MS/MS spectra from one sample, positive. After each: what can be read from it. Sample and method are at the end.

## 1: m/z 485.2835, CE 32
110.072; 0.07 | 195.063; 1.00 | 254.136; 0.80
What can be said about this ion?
Ion formula C22H42N2NaO8+; adduct and structure open. Likely class: Fatty Acyls. (p = 0.97). Eluted at 225 s.
Peak formulas, by exact mass: 254.136 C11H21NNaO4+; 195.063 C8H12NaO4+

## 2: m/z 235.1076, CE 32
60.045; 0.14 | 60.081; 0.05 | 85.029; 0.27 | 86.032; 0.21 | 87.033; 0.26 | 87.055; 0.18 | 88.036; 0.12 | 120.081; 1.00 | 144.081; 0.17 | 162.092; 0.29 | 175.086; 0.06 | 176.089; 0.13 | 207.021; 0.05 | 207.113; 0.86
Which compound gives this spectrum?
Ion formula C12H15N2O3+; adduct and structure open. Likely class: Carboxylic acids and derivatives. May be an in-source fragment. (p = 1.00). Eluted at 224 s.
Peak formulas, by exact mass: 207.113 C11H15N2O2+ loss of CO; 175.086 C10H11N2O+ loss of C2H4O2; 162.092 C10H12NO+ loss of C2H3NO2; 144.081 C10H10N+ loss of C2H5NO3; 120.081 C8H10N+; 87.055 C3H7N2O+; 85.029 C4H5O2+; 60.081 C3H10N+; 60.045 C2H6NO+

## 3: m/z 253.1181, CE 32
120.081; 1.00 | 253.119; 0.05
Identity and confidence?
Ion formula C12H17N2O4+; adduct and structure open. Likely class: Carboxylic acids and derivatives. (p = 0.98). Eluted at 224 s.
Structure candidates for C12H16N2O4 [M+H]+, most likely first: 8% Ser-phe, NC(CO)C(=O)NC(Cc1ccccc1)C(=O)O; 6% H-Phe-Ser-OH, NC(Cc1ccccc1)C(=O)NC(CO)C(=O)O; 86% none of these
Peak formulas, by exact mass: 253.119 C12H17N2O4+ (precursor); 120.081 C8H10N+

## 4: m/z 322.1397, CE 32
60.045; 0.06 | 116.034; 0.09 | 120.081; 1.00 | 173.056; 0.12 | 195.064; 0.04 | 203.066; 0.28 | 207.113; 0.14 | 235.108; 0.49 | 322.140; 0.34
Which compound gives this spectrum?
Ion formula probably C15H20N3O5+. (p = 0.87). Eluted at 224 s.
Peak formulas, by exact mass: 322.140 C15H20N3O5+ (precursor); 235.108 C12H15N2O3+ loss of C3H5NO2; 207.113 C11H15N2O2+; 203.066 C7H11N2O5+; 173.056 C6H9N2O4+; 120.081 C8H10N+; 116.034 C4H6NO3+; 60.045 C2H6NO+

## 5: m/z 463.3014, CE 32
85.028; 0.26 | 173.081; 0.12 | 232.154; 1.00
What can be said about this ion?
Ion formula C22H43N2O8+; adduct and structure open. (p = 0.97). Eluted at 225 s.
Peak formulas, by exact mass: 232.154 C11H22NO4+; 173.081 C8H13O4+; 85.028 C4H5O2+

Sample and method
Sample origin: Homo sapiens
Mass spectrometer: Thermo Q Exactive HF-X Orbitrap
Clinical group: low semen quality
Birth outcome: Live birth
Material: seminal plasma
Sample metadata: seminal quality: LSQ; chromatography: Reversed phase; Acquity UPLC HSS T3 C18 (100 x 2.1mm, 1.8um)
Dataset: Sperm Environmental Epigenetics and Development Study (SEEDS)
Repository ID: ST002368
